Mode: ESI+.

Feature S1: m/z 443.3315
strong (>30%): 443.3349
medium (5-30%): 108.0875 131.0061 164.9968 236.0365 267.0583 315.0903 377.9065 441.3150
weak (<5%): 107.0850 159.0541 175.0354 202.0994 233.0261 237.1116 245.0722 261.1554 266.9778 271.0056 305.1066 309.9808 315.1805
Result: No annotation. It comes off at 20.2 min.

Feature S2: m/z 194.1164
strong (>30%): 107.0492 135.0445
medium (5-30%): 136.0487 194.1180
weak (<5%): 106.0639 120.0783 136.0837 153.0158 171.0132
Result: Ion formula C11H16NO2+; adduct and structure open. It comes off at 18.3 min.
Peak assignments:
m/z 107.0492 C7H7O+ (C4H9NO lost)
m/z 135.0445 C8H7O2+ (C3H9N lost)
m/z 194.1180 precursor

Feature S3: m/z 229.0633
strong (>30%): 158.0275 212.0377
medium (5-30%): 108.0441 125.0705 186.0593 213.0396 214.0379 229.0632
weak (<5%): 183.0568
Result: C9H13N2O3S+; most likely C9H12N2O3S as [M+H]+. No structure assigned. It comes off at 9.8 min.
Peak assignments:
m/z 108.0441 C6H6NO+
m/z 125.0705 C6H9N2O+
m/z 158.0275 C6H8NO2S+ (C3H5NO lost)
m/z 186.0593 C8H12NO2S+ (HNCO lost)
m/z 212.0377 C9H10NO3S+ (NH3 lost)
m/z 229.0632 precursor

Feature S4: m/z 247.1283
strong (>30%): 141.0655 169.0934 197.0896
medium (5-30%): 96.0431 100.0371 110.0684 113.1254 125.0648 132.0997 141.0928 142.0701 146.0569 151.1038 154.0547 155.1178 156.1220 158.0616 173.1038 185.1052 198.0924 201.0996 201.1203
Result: No confident match or formula. It comes off at 8.6 min.

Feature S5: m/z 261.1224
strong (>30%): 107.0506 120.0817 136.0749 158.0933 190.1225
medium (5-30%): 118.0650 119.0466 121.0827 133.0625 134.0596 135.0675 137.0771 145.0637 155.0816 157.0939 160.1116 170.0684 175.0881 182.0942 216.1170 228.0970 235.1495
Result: C14H17N2O3+; most likely C14H16N2O3 as [M+H]+. No structure assigned. It comes off at 9.0 min.
Peak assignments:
m/z 107.0506 C7H7O+
m/z 118.0650 C8H8N+
m/z 119.0466 C3H7N2O3+
m/z 120.0817 C8H10N+
m/z 133.0625 C4H9N2O3+
m/z 134.0596 C8H8NO+
m/z 136.0749 C8H10NO+
m/z 145.0637 C10H9O+
m/z 155.0816 C7H11N2O2+
m/z 160.1116 C11H14N+
m/z 175.0881 C10H11N2O+ (C4H6O2 lost)
m/z 190.1225 C12H16NO+ (C2HNO2 lost)

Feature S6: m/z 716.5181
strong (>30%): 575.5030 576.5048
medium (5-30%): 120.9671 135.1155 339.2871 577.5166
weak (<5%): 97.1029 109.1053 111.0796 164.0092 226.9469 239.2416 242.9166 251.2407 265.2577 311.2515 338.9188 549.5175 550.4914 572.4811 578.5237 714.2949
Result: Ion formula C39H75NO8P+; adduct and structure open. Likely class: Glycerophospholipids. It comes off at 20.5 min.
Peak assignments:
m/z 120.9671 C2H2O4P+
m/z 135.1155 C10H15+
m/z 339.2871 C21H39O3+
m/z 572.4811 C33H67NO4P+
m/z 575.5030 C37H67O4+

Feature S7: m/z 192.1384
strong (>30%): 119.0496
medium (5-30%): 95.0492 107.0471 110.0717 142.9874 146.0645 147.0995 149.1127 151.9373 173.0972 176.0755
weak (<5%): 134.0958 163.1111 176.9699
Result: Ion formula C12H18NO+; adduct and structure open. It comes off at 10.4 min.
Peak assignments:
m/z 95.0492 C6H7O+ (C6H11N lost)
m/z 119.0496 C8H7O+ (C4H11N lost)
m/z 134.0958 C9H12N+ (C3H6O lost)
m/z 163.1111 C11H15O+ (CH3N lost)

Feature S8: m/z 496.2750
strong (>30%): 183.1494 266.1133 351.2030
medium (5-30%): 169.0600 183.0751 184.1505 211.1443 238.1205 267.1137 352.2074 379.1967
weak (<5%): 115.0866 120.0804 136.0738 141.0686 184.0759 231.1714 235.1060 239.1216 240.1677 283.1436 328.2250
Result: C23H38N5O7+; most likely C23H37N5O7 as [M+H]+. No structure assigned. It comes off at 9.3 min.
Peak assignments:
m/z 169.0600 C7H9N2O3+
m/z 183.1494 C10H19N2O+
m/z 211.1443 C11H19N2O2+
m/z 266.1133 C12H16N3O4+
m/z 379.1967 C18H27N4O5+
Possible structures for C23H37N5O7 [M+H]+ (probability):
CCC(C)C(NC(=O)C1CCCN1C(=O)CNC(=O)C1CCC(=O)N1)C(=O)NC(C(=O)O)C(C)C (in silico): 0.15
CC(C)CC(NC(=O)C1CCCN1C(=O)CNC(=O)C1CCC(=O)N1)C(=O)NC(C(=O)O)C(C)C (in silico): 0.04
not listed: 0.81

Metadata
Species named by the depositors: Colostethus panamansis
Acquired on: maXis
This injection: extract: ethyl acetate; setting: dorsal skin; medium: R2A broth
Project: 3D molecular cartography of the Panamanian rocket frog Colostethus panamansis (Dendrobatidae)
